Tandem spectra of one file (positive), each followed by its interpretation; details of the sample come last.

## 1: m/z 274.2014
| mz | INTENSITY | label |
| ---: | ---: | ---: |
| 123.081 | 84.02 | C8H11O+ |
| 123.117 | 47.43 | C9H15+ |
| 153.091 | 68.58 |  |
| 165.091 | 48.78 |  |
| 179.107 | 100.00 | C11H15O2+ (C3H13NO2 lost) |
| 183.102 | 88.38 |  |
| 197.117 | 49.28 | C11H17O3+ (C3H11NO lost) |
| 207.138 | 49.81 | C13H19O2+ (CH9NO2 lost) |
| 239.128 | 59.98 |  |
| 239.165 | 91.40 | C14H23O3+ (H2O + NH3 lost) |
What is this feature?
Composition C14H28NO4+; not identified further. Retention time: 364 s.

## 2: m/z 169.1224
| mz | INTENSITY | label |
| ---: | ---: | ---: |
| 81.070 | 26.71 | C6H9+ (C4H8O2 lost) |
| 91.054 | 8.72 | C7H7+ (C3H10O2 lost) |
| 93.070 | 55.18 | C7H9+ (C3H8O2 lost) |
| 105.070 | 9.79 | C8H9+ (C2H8O2 lost) |
| 107.086 | 100.00 | C8H11+ (C2H6O2 lost) |
| 109.101 | 16.26 | C8H13+ (C2H4O2 lost) |
| 111.080 | 9.36 | C7H11O+ (C3H6O lost) |
| 123.117 | 75.24 | C9H15+ (CH2O2 lost) |
| 133.101 | 22.47 | C10H13+ (2 H2O lost) |
| 151.112 | 10.23 | C10H15O+ (H2O lost) |
What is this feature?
C10H17O2+; most likely C10H16O2 as [M+H]+. No structure assigned. Retention time: 366 s.

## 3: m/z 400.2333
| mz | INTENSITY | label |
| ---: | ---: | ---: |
| 89.060 | 31.01 | C4H9O2+ |
| 97.065 | 36.35 | C6H9O+ |
| 99.044 | 31.15 | C5H7O2+ |
| 115.075 | 100.00 | C6H11O2+ |
| 165.091 | 28.59 | C10H13O2+ |
| 301.180 | 31.69 | C19H25O3+ (CH9NO4 lost) |
| 319.190 | 67.19 | C19H27O4+ (CH7NO3 lost) |
| 329.175 | 44.41 | C20H25O4+ (H9NO3 lost) |
| 347.186 | 76.61 | C20H27O5+ (2 H2O + NH3 lost) |
| 365.197 | 87.55 | C20H29O6+ (H2O + NH3 lost) |
Which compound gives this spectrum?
C20H34NO7+; most likely C20H30O7 as [M+NH4]+. No structure assigned. Retention time: 366 s.

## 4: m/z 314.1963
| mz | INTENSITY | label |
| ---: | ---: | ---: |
| 81.070 | 6.24 | C6H9+ |
| 83.086 | 7.39 | C6H11+ |
| 95.086 | 9.59 | C7H11+ |
| 97.101 | 7.12 | C7H13+ |
| 98.096 | 5.09 | C6H12N+ |
| 126.091 | 59.67 | C7H12NO+ |
| 140.107 | 100.00 | C8H14NO+ |
| 144.102 | 22.29 | C7H14NO2+ |
| 158.118 | 28.61 | C8H16NO2+ |
| 278.175 | 10.05 | C16H24NO3+ (2 H2O lost) |
Identity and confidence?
Composition C16H28NO5+; not identified further. Retention time: 367 s.

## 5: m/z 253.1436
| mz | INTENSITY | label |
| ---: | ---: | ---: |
| 85.065 | 36.72 | C5H9O+ |
| 107.086 | 35.86 | C8H11+ |
| 123.080 | 34.28 | C8H11O+ |
| 125.096 | 48.73 | C8H13O+ |
| 133.101 | 34.69 | C10H13+ |
| 159.117 | 54.49 | C12H15+ (C2H6O4 lost) |
| 173.133 | 46.90 | C13H17+ (CH4O4 lost) |
| 217.159 | 37.30 |  |
| 235.133 | 100.00 | C14H19O3+ (H2O lost) |
| 253.143 | 40.11 | C14H21O4+ (precursor) |
Which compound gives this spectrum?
C14H21O4+; most likely C14H20O4 as [M+H]+. No structure assigned. Retention time: 370 s.
Possible structures for C14H20O4 [M+H]+ (probability): CC1=COC2OC3(C)CCC4CCCC1C42OO3, p=6%; CC1(O)CCC23COC4CC2(C)C(=O)CC1C3O4, p=4%; Talaperoxide d, CC1(C)CCC(=O)C2(C)OOC3CC12CCC3=O, p=3%; CC1CCC2CC(=O)OC3OC4(C)CCC1C23O4, p=3%; other, p=84%

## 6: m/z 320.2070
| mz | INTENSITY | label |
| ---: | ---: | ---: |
| 89.060 | 13.00 | C4H9O2+ |
| 123.080 | 8.87 | C8H11O+ |
| 125.060 | 11.93 | C7H9O2+ |
| 133.065 | 22.12 | C9H9O+ |
| 135.102 | 100.00 | C6H15O3+ |
| 151.075 | 79.98 | C9H11O2+ |
| 160.039 | 25.27 |  |
| 169.086 | 88.23 | C9H13O3+ |
| 238.123 | 9.64 |  |
| 256.133 | 11.68 |  |
Best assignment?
C15H30NO6+; most likely C15H26O6 as [M+NH4]+. No structure assigned. Retention time: 371 s.

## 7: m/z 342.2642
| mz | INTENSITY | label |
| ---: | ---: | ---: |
| 81.070 | 10.14 | C6H9+ |
| 123.117 | 19.78 | C9H15+ |
| 140.143 | 12.95 | C9H18N+ |
| 154.123 | 4.60 | C9H16NO+ |
| 170.021 | 14.95 |  |
| 261.149 | 6.98 |  |
| 289.144 | 8.69 |  |
| 307.154 | 10.62 |  |
| 325.165 | 9.33 |  |
| 342.265 | 100.00 | C19H36NO4+ (precursor) |
What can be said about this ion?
Composition C19H36NO4+; not identified further. Retention time: 372 s.

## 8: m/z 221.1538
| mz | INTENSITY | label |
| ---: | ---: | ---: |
| 105.070 | 8.50 | C8H9+ |
| 119.086 | 6.88 | C9H11+ |
| 133.101 | 8.73 | C10H13+ (C4H8O2 lost) |
| 159.117 | 16.65 | C12H15+ (C2H6O2 lost) |
| 161.133 | 20.91 | C12H17+ (C2H4O2 lost) |
| 163.112 | 11.90 | C11H15O+ (C3H6O lost) |
| 179.143 | 14.82 | C12H19O+ (C2H2O lost) |
| 185.133 | 6.73 | C14H17+ (2 H2O lost) |
| 203.143 | 38.82 | C14H19O+ (H2O lost) |
| 221.154 | 100.00 | C14H21O2+ (precursor) |
Annotation?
Composition C14H21O2+; not identified further. Retention time: 373 s.

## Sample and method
Source given for the study: environmental samples
Instrument: Q Exactive
Study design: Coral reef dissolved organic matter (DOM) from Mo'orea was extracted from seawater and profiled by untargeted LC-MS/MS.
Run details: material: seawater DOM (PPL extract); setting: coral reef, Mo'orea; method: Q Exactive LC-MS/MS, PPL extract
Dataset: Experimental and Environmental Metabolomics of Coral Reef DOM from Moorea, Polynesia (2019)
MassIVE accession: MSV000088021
